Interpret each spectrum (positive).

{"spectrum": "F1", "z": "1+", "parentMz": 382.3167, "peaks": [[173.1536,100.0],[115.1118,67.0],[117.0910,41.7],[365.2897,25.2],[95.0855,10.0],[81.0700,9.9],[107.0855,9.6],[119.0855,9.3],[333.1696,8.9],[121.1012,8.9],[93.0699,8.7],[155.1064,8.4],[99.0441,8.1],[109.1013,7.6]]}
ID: Ion C19H44NO6+, likely [M+NH4]+ of C19H40O6; structure open. Class: Organooxygen compounds. Observed at 9.7 min.
Chance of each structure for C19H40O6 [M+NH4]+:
  5,8,11,14-tetramethyl-4,7,10,13,16-pentaoxaicosan-2-ol, CCCCOCC(C)OCC(C)OCC(C)OCC(C)OCC(C)O: 0.07
  CCCCOC(C)COC(C)COC(C)COC(C)COC(C)CO: 0.04
  other: 0.89
Assigned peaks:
  365.2897 = C19H41O6+ loss of NH3
  173.1536 = C10H21O2+
  155.1064 = C9H15O2+
  121.1012 = C9H13+
  119.0855 = C9H11+
  117.0910 = C6H13O2+
  115.1118 = C7H15O+
  109.1013 = C8H13+
  107.0855 = C8H11+
  99.0441 = C5H7O2+
  95.0855 = C7H11+
  93.0699 = C7H9+
  81.0700 = C6H9+

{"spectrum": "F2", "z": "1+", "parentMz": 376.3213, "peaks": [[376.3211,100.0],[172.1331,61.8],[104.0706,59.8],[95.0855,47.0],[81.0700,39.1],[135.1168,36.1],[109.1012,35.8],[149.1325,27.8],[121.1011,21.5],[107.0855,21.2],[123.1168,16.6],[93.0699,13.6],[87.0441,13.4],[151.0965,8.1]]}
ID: The ion is C24H42NO2+. Observed at 9.7 min.
Assigned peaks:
  376.3211 = C24H42NO2+ precursor
  172.1331 = C9H18NO2+
  149.1325 = C11H17+
  135.1168 = C10H15+
  123.1168 = C9H15+
  121.1011 = C9H13+
  109.1012 = C8H13+
  107.0855 = C8H11+
  104.0706 = C4H10NO2+
  95.0855 = C7H11+
  93.0699 = C7H9+
  87.0441 = C4H7O2+
  81.0700 = C6H9+

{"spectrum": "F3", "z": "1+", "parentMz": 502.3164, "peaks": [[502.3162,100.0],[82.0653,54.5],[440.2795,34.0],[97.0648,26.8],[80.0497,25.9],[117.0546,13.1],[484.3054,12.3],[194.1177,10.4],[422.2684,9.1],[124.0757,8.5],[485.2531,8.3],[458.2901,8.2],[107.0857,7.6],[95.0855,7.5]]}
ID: The ion is C29H44NO6+. Observed at 9.8 min.
Assigned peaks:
  502.3162 = C29H44NO6+ precursor
  484.3054 = C29H42NO5+ loss of H2O
  458.2901 = C27H40NO5+ loss of C2H4O
  440.2795 = C27H38NO4+ loss of C2H6O2
  422.2684 = C27H36NO3+ loss of C2H8O3
  194.1177 = C11H16NO2+
  124.0757 = C7H10NO+
  117.0546 = C5H9O3+
  107.0857 = C8H11+
  97.0648 = C6H9O+
  95.0855 = C7H11+
  82.0653 = C5H8N+
  80.0497 = C5H6N+

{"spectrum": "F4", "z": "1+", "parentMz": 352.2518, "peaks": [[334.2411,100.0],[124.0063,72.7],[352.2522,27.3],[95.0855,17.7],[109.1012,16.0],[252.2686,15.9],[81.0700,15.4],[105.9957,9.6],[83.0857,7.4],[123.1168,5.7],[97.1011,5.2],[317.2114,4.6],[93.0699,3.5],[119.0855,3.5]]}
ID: Ion C17H38NO4S+, likely [M+H]+ of C17H37NO4S; structure open. Class: Organic sulfonic acids and derivatives. Observed at 9.8 min.
Chance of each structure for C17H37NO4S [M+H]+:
  Capnine, CC(C)CCCCCCCCCCCC(O)C(N)CS(=O)(=O)O: 0.30
  CCCCCCCCCCCCCCC(O)C(N)CS(=O)(=O)O (in silico): 0.08
  other: 0.62
Assigned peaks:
  352.2522 = C17H38NO4S+ precursor
  334.2411 = C17H36NO3S+ loss of H2O
  252.2686 = C17H34N+ loss of H4O4S
  124.0063 = C2H6NO3S+
  123.1168 = C9H15+
  109.1012 = C8H13+
  105.9957 = C2H4NO2S+
  97.1011 = C7H13+
  95.0855 = C7H11+
  83.0857 = C6H11+
  81.0700 = C6H9+

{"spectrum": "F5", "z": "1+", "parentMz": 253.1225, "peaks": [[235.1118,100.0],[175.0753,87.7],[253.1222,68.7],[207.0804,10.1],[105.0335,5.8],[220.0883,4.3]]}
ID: Ion C17H17O2+, likely [M+H]+ of C17H16O2; structure open. Observed at 9.8 min.
Assigned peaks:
  253.1222 = C17H17O2+ precursor
  235.1118 = C17H15O+ loss of H2O
  207.0804 = C15H11O+ loss of C2H6O
  175.0753 = C11H11O2+ loss of C6H6
  105.0335 = C7H5O+

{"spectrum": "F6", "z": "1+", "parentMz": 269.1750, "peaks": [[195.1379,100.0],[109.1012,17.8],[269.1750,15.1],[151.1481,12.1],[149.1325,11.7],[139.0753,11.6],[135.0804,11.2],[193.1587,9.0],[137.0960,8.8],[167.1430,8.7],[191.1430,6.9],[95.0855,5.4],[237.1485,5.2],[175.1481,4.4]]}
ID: Ion C15H25O4+, likely [M+H]+ of C15H24O4; structure open. Observed at 9.8 min.
Assigned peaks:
  269.1750 = C15H25O4+ precursor
  237.1485 = C14H21O3+ loss of CH4O
  195.1379 = C12H19O2+ loss of C3H6O2
  193.1587 = C13H21O+ loss of C2H4O3
  191.1430 = C13H19O+ loss of C2H6O3
  175.1481 = C13H19+ loss of C2H6O4
  167.1430 = C11H19O+
  151.1481 = C11H19+
  149.1325 = C11H17+
  139.0753 = C8H11O2+
  137.0960 = C9H13O+
  135.0804 = C9H11O+
  109.1012 = C8H13+
  95.0855 = C7H11+

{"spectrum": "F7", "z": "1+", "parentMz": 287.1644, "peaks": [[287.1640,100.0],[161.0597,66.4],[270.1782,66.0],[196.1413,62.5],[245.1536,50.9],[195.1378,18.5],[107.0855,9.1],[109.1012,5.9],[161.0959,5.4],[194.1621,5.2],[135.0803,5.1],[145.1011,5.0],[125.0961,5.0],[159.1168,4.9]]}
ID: The ion is C18H23O3+. Observed at 9.8 min.
Assigned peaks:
  287.1640 = C18H23O3+ precursor
  245.1536 = C16H21O2+ loss of C2H2O
  195.1378 = C12H19O2+ loss of C6H4O
  161.0959 = C11H13O+
  161.0597 = C10H9O2+
  159.1168 = C12H15+
  145.1011 = C11H13+
  135.0803 = C9H11O+
  125.0961 = C8H13O+
  109.1012 = C8H13+
  107.0855 = C8H11+

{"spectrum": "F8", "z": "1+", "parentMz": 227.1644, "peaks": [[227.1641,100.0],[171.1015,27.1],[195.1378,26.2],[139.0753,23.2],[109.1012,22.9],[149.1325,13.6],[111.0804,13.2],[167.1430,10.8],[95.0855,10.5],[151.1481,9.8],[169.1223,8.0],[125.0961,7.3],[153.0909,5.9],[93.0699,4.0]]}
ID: Ion C13H23O3+, likely [M+H]+ of C13H22O3; structure open. Observed at 9.8 min.
Assigned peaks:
  227.1641 = C13H23O3+ precursor
  195.1378 = C12H19O2+ loss of CH4O
  171.1015 = C9H15O3+ loss of C4H8
  169.1223 = C10H17O2+ loss of C3H6O
  167.1430 = C11H19O+ loss of C2H4O2
  153.0909 = C9H13O2+ loss of C4H10O
  151.1481 = C11H19+ loss of C2H4O3
  149.1325 = C11H17+ loss of C2H6O3
  139.0753 = C8H11O2+ loss of C5H12O
  125.0961 = C8H13O+
  111.0804 = C7H11O+
  109.1012 = C8H13+
  95.0855 = C7H11+
  93.0699 = C7H9+

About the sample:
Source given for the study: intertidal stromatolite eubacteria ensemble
Instrument: Q Exactive
Setting: marine water
Material: pool water (dissolved organic matter)
Method: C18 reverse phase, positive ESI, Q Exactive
Extract: methanol (100%)
Site: S9
Data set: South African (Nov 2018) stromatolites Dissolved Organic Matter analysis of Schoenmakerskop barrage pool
